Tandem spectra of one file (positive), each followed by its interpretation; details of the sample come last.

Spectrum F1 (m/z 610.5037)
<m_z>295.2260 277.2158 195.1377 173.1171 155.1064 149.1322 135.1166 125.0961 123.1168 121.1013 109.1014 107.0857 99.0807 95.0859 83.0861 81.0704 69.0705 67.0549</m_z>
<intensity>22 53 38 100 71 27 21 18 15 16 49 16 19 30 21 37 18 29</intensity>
<assignment>"" "C18H29O2+" "C12H19O2+" "C9H17O3+" "C9H15O2+" "C11H17+" "" "C8H13O+" "C9H15+" "" "C8H13+" "C8H11+" "C6H11O+" "C7H11+" "C6H11+" "C6H9+" "C5H9+" "C5H7+"</assignment>
Call: Likely formula C36H64O6 ([M+NH4]+, ion C36H68NO6+). Class: Fatty Acyls. Estimated probability 0.95. Retention 9.1 min.

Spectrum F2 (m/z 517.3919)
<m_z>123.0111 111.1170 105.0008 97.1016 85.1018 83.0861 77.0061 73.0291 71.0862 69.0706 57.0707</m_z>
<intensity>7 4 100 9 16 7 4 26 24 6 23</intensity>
<assignment>"C3H7O3S+" "" "C3H5O2S+" "C7H13+" "C6H13+" "C6H11+" "" "C3H5O2+" "C5H11+" "C5H9+" "C4H9+"</assignment>
Call: Composition C29H57O5S+; not identified further. Class: Carboxylic acids and derivatives. Estimated probability 0.96. Retention 9.6 min.

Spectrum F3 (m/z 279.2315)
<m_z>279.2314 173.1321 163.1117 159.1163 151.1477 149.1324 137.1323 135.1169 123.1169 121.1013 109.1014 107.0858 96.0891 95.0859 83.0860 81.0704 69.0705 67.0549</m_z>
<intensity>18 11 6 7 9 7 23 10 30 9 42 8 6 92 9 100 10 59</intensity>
<assignment>"C18H31O2+ (precursor)" "" "C11H15O+" "" "C11H19+" "C11H17+" "C10H17+" "" "C9H15+" "" "C8H13+" "C8H11+" "" "C7H11+" "C6H11+" "C6H9+" "C5H9+" "C5H7+"</assignment>
Call: Composition C18H31O2+; not identified further. Class: Fatty Acyls. Possibly formed in the source. Estimated probability 1.00. Retention 9.5 min.

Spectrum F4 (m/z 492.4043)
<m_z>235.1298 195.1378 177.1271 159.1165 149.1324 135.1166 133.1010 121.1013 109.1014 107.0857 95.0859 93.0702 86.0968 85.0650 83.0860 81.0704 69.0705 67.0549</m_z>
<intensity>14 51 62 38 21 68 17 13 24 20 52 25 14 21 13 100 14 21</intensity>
<assignment>"" "C12H19O2+" "C12H17O+" "C12H15+" "C11H17+" "" "C10H13+" "" "C8H13+" "C8H11+" "C7H11+" "C7H9+" "" "C5H9O+" "C6H11+" "C6H9+" "C5H9+" "C5H7+"</assignment>
Call: Likely formula C30H50O4 ([M+NH4]+, ion C30H54NO4+). Estimated probability 0.91. Retention 9.1 min.

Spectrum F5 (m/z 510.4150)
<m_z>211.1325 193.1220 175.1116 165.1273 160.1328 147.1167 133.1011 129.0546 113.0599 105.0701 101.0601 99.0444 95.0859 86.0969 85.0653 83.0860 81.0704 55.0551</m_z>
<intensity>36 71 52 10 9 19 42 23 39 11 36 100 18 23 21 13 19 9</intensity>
<assignment>"C12H19O3+" "C12H17O2+" "C12H15O+" "C11H17O+" "C8H18NO2+" "C11H15+" "C10H13+" "C6H9O3+" "C6H9O2+" "C8H9+" "C5H9O2+" "C5H7O2+" "C7H11+" "" "C5H9O+" "C6H11+" "C6H9+" "C4H7+"</assignment>
Call: Composition C30H56NO5+; not identified further. Estimated probability 0.98. Retention 9.0 min.

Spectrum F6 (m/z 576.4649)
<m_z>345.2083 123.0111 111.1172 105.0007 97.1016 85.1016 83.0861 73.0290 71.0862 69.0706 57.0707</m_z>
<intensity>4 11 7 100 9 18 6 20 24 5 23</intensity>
<assignment>"" "C3H7O3S+" "C8H15+" "C3H5O2S+" "C7H13+" "C6H13+" "C6H11+" "C3H5O2+" "C5H11+" "C5H9+" "C4H9+"</assignment>
Call: Likely formula C32H62O5S ([M+NH4]+, ion C32H66NO5S+). Class: Carboxylic acids and derivatives. Estimated probability 0.91. Retention 9.9 min.
Ranked candidates for C32H62O5S [M+NH4]+: CCCCCCCCCCCCCCOC(=O)CCS(=O)CCC(=O)OCCCCCCCCCCCC (in silico), p=0.20 | something else, p=0.80

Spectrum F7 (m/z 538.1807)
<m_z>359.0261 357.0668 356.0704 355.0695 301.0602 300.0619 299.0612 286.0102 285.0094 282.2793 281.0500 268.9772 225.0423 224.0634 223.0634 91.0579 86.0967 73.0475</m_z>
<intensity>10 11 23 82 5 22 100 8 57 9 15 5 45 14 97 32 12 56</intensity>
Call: Not annotated. Retention 9.1 min.

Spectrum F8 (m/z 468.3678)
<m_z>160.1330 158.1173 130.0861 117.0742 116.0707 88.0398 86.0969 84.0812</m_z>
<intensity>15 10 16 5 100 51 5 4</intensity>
<assignment>"C8H18NO2+" "C8H16NO2+" "C6H12NO2+" "" "C5H10NO2+" "C3H6NO2+" "C5H12N+" ""</assignment>
Call: Ion formula probably C27H50NO5+. Estimated probability 0.62. Retention 9.3 min.

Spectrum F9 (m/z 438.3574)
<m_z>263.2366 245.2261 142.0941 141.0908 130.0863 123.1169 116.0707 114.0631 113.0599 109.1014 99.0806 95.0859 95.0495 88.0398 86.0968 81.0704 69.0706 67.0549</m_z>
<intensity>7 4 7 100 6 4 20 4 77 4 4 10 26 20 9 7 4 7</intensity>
<assignment>"C18H31O+" "C18H29+" "" "C8H13O2+" "C6H12NO2+" "" "C5H10NO2+" "" "C6H9O2+" "" "" "C7H11+" "C6H7O+" "C3H6NO2+" "C5H12N+" "C6H9+" "C5H9+" "C5H7+"</assignment>
Call: Ion formula probably C26H48NO4+. Estimated probability 0.88. Retention 9.1 min.

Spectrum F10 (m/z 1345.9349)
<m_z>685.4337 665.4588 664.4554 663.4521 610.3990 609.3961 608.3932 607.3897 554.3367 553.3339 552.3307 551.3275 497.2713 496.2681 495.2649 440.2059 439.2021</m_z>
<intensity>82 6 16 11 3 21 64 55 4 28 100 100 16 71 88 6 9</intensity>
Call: Unassigned. Retention 9.7 min.

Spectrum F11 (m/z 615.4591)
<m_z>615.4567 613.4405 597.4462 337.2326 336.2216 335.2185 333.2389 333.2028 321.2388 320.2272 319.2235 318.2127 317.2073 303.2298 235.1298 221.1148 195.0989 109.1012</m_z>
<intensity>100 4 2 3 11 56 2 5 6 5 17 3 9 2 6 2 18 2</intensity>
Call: Not annotated. Retention 8.9 min.

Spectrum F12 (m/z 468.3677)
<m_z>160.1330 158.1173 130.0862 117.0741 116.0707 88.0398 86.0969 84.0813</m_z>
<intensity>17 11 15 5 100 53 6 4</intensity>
<assignment>"C8H18NO2+" "C8H16NO2+" "C6H12NO2+" "" "C5H10NO2+" "C3H6NO2+" "C5H12N+" ""</assignment>
Call: Ion formula probably C27H50NO5+. Estimated probability 0.62. Retention 9.2 min.

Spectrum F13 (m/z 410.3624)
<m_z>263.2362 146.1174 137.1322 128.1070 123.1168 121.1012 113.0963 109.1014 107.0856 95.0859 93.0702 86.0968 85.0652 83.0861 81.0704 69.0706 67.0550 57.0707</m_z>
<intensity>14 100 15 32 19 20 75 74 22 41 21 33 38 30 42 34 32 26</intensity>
<assignment>"" "C7H16NO2+" "C10H17+" "C7H14NO+" "C9H15+" "" "C7H13O+" "C8H13+" "C8H11+" "C7H11+" "C7H9+" "C5H12N+" "C5H9O+" "C6H11+" "C6H9+" "C5H9+" "C5H7+" "C4H9+"</assignment>
Call: Composition C25H48NO3+; not identified further. Estimated probability 0.99. Retention 9.2 min.

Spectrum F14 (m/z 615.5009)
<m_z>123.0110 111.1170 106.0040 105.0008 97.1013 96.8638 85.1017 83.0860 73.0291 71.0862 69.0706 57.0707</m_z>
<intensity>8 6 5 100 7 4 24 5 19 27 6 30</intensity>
<assignment>"C3H7O3S+" "C8H15+" "" "C3H5O2S+" "C7H13+" "" "C6H13+" "C6H11+" "C3H5O2+" "C5H11+" "C5H9+" "C4H9+"</assignment>
Call: Composition C36H71O5S+; not identified further. Class: Carboxylic acids and derivatives. Estimated probability 0.92. Retention 9.8 min.

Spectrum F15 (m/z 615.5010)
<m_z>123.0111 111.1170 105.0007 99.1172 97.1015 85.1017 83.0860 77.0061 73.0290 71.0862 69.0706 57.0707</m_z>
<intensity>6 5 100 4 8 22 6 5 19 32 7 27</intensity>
<assignment>"C3H7O3S+" "C8H15+" "C3H5O2S+" "" "C7H13+" "C6H13+" "C6H11+" "C2H5OS+" "C3H5O2+" "C5H11+" "C5H9+" "C4H9+"</assignment>
Call: Composition C36H71O5S+; not identified further. Class: Carboxylic acids and derivatives. Estimated probability 0.92. Retention 9.7 min.

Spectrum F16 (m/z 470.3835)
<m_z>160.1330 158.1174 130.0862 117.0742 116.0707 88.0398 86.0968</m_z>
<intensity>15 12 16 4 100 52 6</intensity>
<assignment>"C8H18NO2+" "C8H16NO2+" "C6H12NO2+" "" "C5H10NO2+" "C3H6NO2+" "C5H12N+"</assignment>
Call: Ion formula probably C27H52NO5+. Estimated probability 0.57. Retention 9.8 min.

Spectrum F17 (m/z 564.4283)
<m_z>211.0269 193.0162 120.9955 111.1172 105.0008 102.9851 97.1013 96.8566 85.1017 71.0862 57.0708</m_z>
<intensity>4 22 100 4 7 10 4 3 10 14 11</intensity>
<assignment>"" "" "C3H5O3S+" "C8H15+" "C3H5O2S+" "C3H3O2S+" "" "" "C6H13+" "C5H11+" "C4H9+"</assignment>
Call: Likely formula C30H58O6S ([M+NH4]+, ion C30H62NO6S+). Estimated probability 0.94. Retention 9.8 min.
Ranked candidates for C30H58O6S [M+NH4]+: Propanoic acid, 3,3'-sulfonylbis-, didodecyl ester, CCCCCCCCCCCCOC(=O)CCS(=O)(=O)CCC(=O)OCCCCCCCCCCCC, p=0.17 | CCCCCCCCCCC(C)OC(=O)CCS(=O)(=O)CCC(=O)OC(C)CCCCCCCCCC (in silico), p=0.03 | something else, p=0.80

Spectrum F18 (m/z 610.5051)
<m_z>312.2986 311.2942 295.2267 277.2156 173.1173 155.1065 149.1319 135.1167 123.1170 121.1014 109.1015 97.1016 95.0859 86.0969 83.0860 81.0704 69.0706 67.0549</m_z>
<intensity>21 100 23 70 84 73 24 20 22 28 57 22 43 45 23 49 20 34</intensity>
<assignment>"" "C20H39O2+" "C18H31O3+" "C18H29O2+" "C9H17O3+" "C9H15O2+" "C11H17+" "" "C9H15+" "" "C8H13+" "C7H13+" "C7H11+" "" "C6H11+" "C6H9+" "C5H9+" "C5H7+"</assignment>
Call: Composition C36H68NO6+; not identified further. Estimated probability 0.90. Retention 8.9 min.

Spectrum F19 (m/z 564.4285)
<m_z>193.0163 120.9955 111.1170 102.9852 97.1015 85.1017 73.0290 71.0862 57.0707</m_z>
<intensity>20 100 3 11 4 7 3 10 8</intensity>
<assignment>"C6H9O5S+" "C3H5O3S+" "" "C3H3O2S+" "C7H13+" "C6H13+" "" "C5H11+" "C4H9+"</assignment>
Call: Composition C30H62NO6S+; not identified further. Estimated probability 0.97. Retention 10.0 min.

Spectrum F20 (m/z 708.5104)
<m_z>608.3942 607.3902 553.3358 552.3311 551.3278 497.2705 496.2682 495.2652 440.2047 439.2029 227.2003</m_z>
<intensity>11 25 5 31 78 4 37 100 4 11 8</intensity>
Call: No confident match or formula. Retention 9.6 min.

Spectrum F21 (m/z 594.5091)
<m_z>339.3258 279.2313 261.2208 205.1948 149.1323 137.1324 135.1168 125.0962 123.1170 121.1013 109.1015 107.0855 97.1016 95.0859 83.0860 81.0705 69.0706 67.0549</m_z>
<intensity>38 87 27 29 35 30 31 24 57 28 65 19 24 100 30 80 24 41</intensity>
<assignment>"C22H43O2+" "C18H31O2+" "C18H29O+" "C15H25+" "C11H17+" "C10H17+" "" "C8H13O+" "C9H15+" "" "C8H13+" "C8H11+" "C7H13+" "C7H11+" "C6H11+" "C6H9+" "C5H9+" "C5H7+"</assignment>
Call: Likely formula C36H64O5 ([M+NH4]+, ion C36H68NO5+). Class: Fatty Acyls. Estimated probability 0.94. Retention 9.5 min.

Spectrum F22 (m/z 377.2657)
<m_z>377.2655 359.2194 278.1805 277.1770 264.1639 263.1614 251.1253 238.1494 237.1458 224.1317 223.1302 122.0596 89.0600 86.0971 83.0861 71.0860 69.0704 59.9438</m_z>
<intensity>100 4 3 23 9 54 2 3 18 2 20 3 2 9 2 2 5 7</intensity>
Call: Not annotated. Retention 8.9 min.

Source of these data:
Listed for the study as a whole: Alternaria sp. CIGOM4, Penicillium echinulatum CONTIG4, Biatriospora sp. CIGOM2, Penicillium sp. CIGOM10
MS platform: Q Exactive Plus
Study design: Fungal strains from deep-sea sediments of the Gulf of Mexico were grown on rice medium under different temperature and light conditions (OSMAC) to explore chemical diversity and antimicrobial potential. Extracts were profiled by LC-MS/MS and molecular networking.
Material: fungal solid rice culture extract
Extract: methanol-chloroform 1:1, defatted with hexane
Data set: SELECTED DEEP SEA SEDIMENT FUNGI CIGOM 20211012
Tags: marine fungi, deep-sea sediments, metabolomics
